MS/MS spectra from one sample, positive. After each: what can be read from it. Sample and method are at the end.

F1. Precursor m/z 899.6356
415.302 100 <C30H39O+>
433.313 89 <C30H41O2+>
414.299 77 <C26H40NO3+>
451.324 76
432.310 67 <C26H42NO4+>
450.320 55 <C26H44NO5+>
416.307 37
434.317 36
452.328 31
339.269 19 <C24H35O+>
ID: Composition C52H87N2O10+; not identified further. Class: Steroids and steroid derivatives. Estimated probability 1.00. RT 16.8 min.

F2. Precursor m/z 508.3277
412.281 100
413.283 33
337.251 32
414.295 25
319.243 11
338.254 9
415.297 5
472.302 5
473.312 4
440.305 4 <C24H42NO6+ loss of C4H4O>
ID: Composition C28H46NO7+; not identified further. Estimated probability 0.94. RT 16.9 min.

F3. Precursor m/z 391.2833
355.261 100 <C24H35O2+ loss of 2 H2O>
337.250 39
356.268 23
373.269 19
338.252 9
319.240 8
105.067 7
374.268 6
109.099 5
107.084 4
ID: Composition C24H39O4+; not identified further. Another ion of the same compound would help confirm this. Estimated probability 0.91. RT 18.3 min.

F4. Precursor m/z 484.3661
431.314 100 <C27H43O4+ loss of 2 H2O + NH3>
339.266 41 <C24H35O+>
432.319 28
321.254 11
340.271 8
105.066 5
449.324 5 <C27H45O5+ loss of H2O + NH3>
433.320 4
ID: Likely formula C27H46O6 ([M+NH4]+, ion C27H50NO6+). Class: Steroids and steroid derivatives. Estimated probability 0.97. RT 18.7 min.

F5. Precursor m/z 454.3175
355.263 100 <C24H35O2+ loss of CH9NO4>
401.268 41 <C25H37O4+ loss of 2 H2O + NH3>
356.265 22
373.273 12 <C24H37O3+ loss of CH7NO3>
402.271 12
454.315 11 <precursor>
337.250 5
105.067 5
ID: Likely formula C25H40O6 ([M+NH4]+, ion C25H44NO6+). Class: Steroids and steroid derivatives. Estimated probability 0.98. RT 19.5 min.
Chance of each structure for C25H40O6 [M+NH4]+: 0.08 CC(CCC(=O)O)C1CCC2C3C(O)CC4CC(OC=O)CCC4(C)C3CC(O)C12C (in silico); 0.06 CC(CC(C(=O)O)C(=O)O)C1CCC2C3CCC4CC(O)CCC4(C)C3CC(O)C12C; 0.86 none of these

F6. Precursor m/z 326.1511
280.143 100 <C17H18N3O+ loss of CH2O2>
105.067 49 <C3H9N2O2+>
326.147 35 <precursor>
281.146 21
140.048 7
167.063 6
122.096 5 <C8H12N+>
293.213 4
ID: Ion formula probably C18H20N3O3+. Estimated probability 0.54. RT 20.0 min.

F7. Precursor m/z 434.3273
416.313 100
341.282 40 <C24H37O+ loss of C2H7NO3>
323.275 29 <C24H35+>
417.317 27
342.289 10
105.065 7
324.271 7
418.323 4
ID: Glycolithocholic acid, C26H43NO4, [M+H]+, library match (level 2). SMILES C1CC(O)CC2CCC3C(CCC4(C)C(C(C)CCC(=O)NCC(=O)O)CCC34)C12C A positional isomer or stereoisomer could give the same spectrum. Class: Lipids and lipid-like molecules / Steroids and steroid derivatives. RT 20.6 min.

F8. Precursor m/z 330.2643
295.226 100 <C18H31O3+ loss of H2O + NH3>
277.215 24 <C18H29O2+ loss of 2 H2O + NH3>
296.228 23
278.217 5
ID: Likely formula C18H32O4 ([M+NH4]+, ion C18H36NO4+). Estimated probability 0.96. RT 21.2 min.
Chance of each structure for C18H32O4 [M+NH4]+: 0.20 10,13-dioxooctadecanoic acid, CCCCCC(=O)CCC(=O)CCCCCCCCC(=O)O; 0.06 CCCCCC1OC1CC1OC1CCCCCCCC(=O)O; 0.74 none of these

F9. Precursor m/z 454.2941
313.272 100
314.275 21
383.329 18
401.340 8
293.210 7 <C18H29O3+>
282.276 7
393.235 6
365.313 5
454.299 4 <precursor>
ID: LPE 16:0, C21H44NO7P, [M+H]+; lysophosphatidylethanolamine by its class-specific fragments. Branching and the place of the chain on the backbone are not determined. RT 21.8 min.

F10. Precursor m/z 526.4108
455.351 100 <C30H47O3+ loss of H9NO3>
473.361 58 <C30H49O4+ loss of 2 H2O + NH3>
456.354 30
337.251 27
474.364 19
338.256 9
319.240 7
355.263 5
457.356 5
475.362 4
ID: Likely formula C30H52O6 ([M+NH4]+, ion C30H56NO6+). Class: Steroids and steroid derivatives. Estimated probability 0.95. RT 25.0 min.
Chance of each structure for C30H52O6 [M+NH4]+: 0.30 CCCCOCCOC(=O)CCC(C)C1CCC2C3C(O)CC4CC(O)CCC4(C)C3CC(O)C12C; 0.09 CC(CCC(=O)O)C1CCC2C3C(O)CC4CC(O)CC(C(C)OC(C)(C)C)C4(C)C3CC(O)C12C; 0.05 CCCCOC(C)OC(=O)CCC(C)C1CCC2C3C(O)CC4CC(O)CCC4(C)C3CC(O)C12C; 0.56 none of these

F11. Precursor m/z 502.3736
359.206 100 <C18H31O7+>
485.345 53 <C27H49O7+ loss of NH3>
291.229 46
360.211 16
486.352 13
335.255 11
315.181 10 <C16H27O6+>
292.241 9
502.368 7
271.161 6
ID: Likely formula C27H48O7 ([M+NH4]+, ion C27H52NO7+). Estimated probability 0.95. RT 25.9 min.
Chance of each structure for C27H48O7 [M+NH4]+: 0.16 CCCCCCC(C)(C)c1ccc(OCCOCCOCCOCCOCCOCCO)cc1; 0.04 CCCCCCCCCc1ccc(OCCOCCOCCOCCOCCOCCO)cc1; 0.80 none of these

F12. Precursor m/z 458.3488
315.180 100 <C16H27O6+>
441.320 25 <C25H45O6+ loss of NH3>
291.231 18
316.180 17
442.321 7
458.355 5
271.153 5 <C14H23O5+>
ID: Likely formula C25H44O6 ([M+NH4]+, ion C25H48NO6+). Estimated probability 0.92. RT 25.9 min.
Chance of each structure for C25H44O6 [M+NH4]+: 0.26 CCCCCCC(C)(C)c1ccc(OCCOCCOCCOCCOCCO)cc1; 0.11 CCCCCCCCCc1ccc(OCCOCCOCCOCCOCCO)cc1; 0.04 CCCCCC(C)(CC)c1ccc(OCCOCCOCCOCCOCCO)cc1; 0.59 none of these

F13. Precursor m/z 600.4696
583.439 100 <C30H63O10+ loss of NH3>
600.468 68 <precursor>
584.441 37
415.250 25
301.272 18 <C18H37O3+>
585.442 7
133.084 6
309.186 6
302.273 6
495.377 5
ID: Composition C30H66NO10+; not identified further. Estimated probability 0.90. RT 27.0 min.

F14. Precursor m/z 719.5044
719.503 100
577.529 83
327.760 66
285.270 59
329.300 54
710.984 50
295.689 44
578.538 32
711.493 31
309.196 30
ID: No confident match or formula. RT 28.2 min.

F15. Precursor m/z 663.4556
663.451 100 <precursor>
607.389 81 <C38H56O4P+ loss of C4H8>
383.140 76 <C22H24O4P+>
327.079 65
439.195 63
551.329 48 <C34H48O4P+>
608.380 34
384.140 22
495.265 22 <C30H40O4P+>
440.195 19
ID: Likely formula C42H63O4P ([M+H]+, ion C42H64O4P+). Class: Organic phosphoric acids and derivatives. Estimated probability 0.92. RT 34.0 min.
Chance of each structure for C42H63O4P [M+H]+: 0.43 Tris(2,4-di-tert-butylphenyl)phosphate, CC(C)(C)c1ccc(OP(=O)(Oc2ccc(C(C)(C)C)cc2C(C)(C)C)Oc2ccc(C(C)(C)C)cc2C(C)(C)C)c(C(C)(C)C)c1; 0.57 none of these

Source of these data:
Source: Niallia circulans
MS platform: micrOTOF-Q II
Preparation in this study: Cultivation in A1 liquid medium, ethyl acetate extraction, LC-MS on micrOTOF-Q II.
Medium: A1 liquid medium
Extract: ethyl acetate
Material: culture extract
Project: Dataset Creation from GNPS Molcular Networking - LOTE03
Accession: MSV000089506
